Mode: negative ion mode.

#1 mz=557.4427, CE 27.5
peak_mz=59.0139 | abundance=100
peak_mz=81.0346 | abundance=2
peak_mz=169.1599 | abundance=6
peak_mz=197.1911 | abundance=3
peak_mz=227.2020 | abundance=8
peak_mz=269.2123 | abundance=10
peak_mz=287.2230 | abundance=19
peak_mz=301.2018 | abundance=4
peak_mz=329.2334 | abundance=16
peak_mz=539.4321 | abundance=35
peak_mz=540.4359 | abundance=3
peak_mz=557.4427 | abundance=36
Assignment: Ion C32H61O7-, likely [M-H]- of C32H62O7; structure open. Likely class: Fatty Acyls.

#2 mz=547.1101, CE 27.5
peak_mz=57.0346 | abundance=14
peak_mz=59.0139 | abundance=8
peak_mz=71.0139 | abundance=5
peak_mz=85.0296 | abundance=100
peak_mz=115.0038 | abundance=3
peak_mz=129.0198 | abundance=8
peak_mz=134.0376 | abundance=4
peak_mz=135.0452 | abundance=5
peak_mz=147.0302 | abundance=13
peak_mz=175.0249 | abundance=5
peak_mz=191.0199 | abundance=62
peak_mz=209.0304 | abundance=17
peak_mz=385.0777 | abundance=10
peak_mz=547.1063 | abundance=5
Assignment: Ion C25H23O14-, likely [M-H]- of C25H24O14; structure open. Likely class: Organooxygen compounds.

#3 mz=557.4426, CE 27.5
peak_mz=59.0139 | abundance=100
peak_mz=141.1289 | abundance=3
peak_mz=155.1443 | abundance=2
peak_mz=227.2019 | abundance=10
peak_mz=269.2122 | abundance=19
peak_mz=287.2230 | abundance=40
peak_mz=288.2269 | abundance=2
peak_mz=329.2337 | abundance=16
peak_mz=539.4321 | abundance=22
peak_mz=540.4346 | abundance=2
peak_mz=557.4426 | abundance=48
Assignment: Assigned ions: 539.4321 C32H59O6-, 329.2337 C18H33O5-, 287.2230 C16H31O4-, 269.2122 C16H29O3-, 227.2019 C14H27O2-, 59.0139 C2H3O2-. Ion C32H61O7-, likely [M-H]- of C32H62O7; structure open. Likely class: Fatty Acyls.

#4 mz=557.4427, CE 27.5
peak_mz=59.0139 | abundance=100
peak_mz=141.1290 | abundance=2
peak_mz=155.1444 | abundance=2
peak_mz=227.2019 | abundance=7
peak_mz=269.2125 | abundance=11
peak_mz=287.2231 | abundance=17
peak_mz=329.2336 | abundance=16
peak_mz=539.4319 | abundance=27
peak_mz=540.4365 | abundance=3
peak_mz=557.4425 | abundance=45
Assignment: Ion C32H61O7-, likely [M-H]- of C32H62O7; structure open.

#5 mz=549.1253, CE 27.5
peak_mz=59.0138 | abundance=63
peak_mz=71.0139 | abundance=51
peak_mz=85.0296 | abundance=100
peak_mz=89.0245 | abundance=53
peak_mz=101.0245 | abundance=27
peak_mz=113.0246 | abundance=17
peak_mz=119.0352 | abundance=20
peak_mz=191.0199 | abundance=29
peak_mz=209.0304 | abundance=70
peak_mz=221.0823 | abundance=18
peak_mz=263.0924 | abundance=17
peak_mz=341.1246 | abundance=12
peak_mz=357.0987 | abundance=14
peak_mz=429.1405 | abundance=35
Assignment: Fragment formulas: 209.0304 C6H9O8-, 85.0296 C4H5O2-. Best ion formula, uncertain: C25H25O14-.

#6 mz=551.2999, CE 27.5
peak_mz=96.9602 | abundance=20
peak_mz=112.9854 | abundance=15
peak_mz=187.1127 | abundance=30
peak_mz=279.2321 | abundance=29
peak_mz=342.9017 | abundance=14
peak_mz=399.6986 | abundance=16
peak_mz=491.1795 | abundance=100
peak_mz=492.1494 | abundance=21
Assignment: No annotation.

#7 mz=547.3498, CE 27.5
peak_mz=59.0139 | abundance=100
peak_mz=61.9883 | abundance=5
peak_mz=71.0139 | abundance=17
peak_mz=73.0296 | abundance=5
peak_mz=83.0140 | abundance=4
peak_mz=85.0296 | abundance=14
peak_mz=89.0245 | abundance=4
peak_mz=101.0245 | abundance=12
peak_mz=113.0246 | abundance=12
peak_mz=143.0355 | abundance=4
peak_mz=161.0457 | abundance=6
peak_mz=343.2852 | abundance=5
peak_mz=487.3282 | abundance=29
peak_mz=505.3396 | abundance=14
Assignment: Ion formula C28H51O10-; adduct and structure open.

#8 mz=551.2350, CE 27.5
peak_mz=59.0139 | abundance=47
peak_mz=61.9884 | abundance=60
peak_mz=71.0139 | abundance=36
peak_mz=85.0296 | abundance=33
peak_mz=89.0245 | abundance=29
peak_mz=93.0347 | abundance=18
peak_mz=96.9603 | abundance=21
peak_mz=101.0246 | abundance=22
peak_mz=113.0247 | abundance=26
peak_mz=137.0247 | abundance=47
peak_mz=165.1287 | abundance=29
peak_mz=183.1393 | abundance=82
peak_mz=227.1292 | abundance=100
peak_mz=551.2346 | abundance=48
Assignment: Ion formula C24H39O14-; adduct and structure open.

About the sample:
Organism listed for the study: Rhynchosia volubilis
Instrument: Q Exactive
Study: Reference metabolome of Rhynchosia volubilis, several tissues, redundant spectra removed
